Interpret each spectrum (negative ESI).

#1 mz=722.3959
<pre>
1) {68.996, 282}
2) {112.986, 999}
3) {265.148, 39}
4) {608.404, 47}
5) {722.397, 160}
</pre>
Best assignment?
Ion formula C33H57N5NaO11-; adduct and structure open. Another ion of the same compound would help confirm this. Estimated probability 0.93.
Peaks: 722.397 C33H57N5NaO11- (precursor); 608.404 C31H54N5O7-; 112.986 C2H2NaO4-; 68.996 CH2NaO2-

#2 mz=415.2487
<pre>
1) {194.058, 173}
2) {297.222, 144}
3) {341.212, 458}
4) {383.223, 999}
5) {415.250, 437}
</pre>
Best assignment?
Ion formula C25H35O5-; adduct and structure open. Estimated probability 1.00.
Peaks: 415.250 C25H35O5- (precursor); 383.223 C24H31O4- loss of CH4O; 341.212 C22H29O3- loss of C3H6O2; 297.222 C21H29O-; 194.058 C10H10O4-•

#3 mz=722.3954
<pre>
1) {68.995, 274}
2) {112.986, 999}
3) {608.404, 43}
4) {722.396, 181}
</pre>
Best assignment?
Ion formula C33H57N5NaO11-; adduct and structure open. Another ion of the same compound would help confirm this. Estimated probability 0.92.
Peaks: 722.396 C33H57N5NaO11- (precursor); 608.404 C31H54N5O7-; 112.986 C2H2NaO4-; 68.995 CH2NaO2-
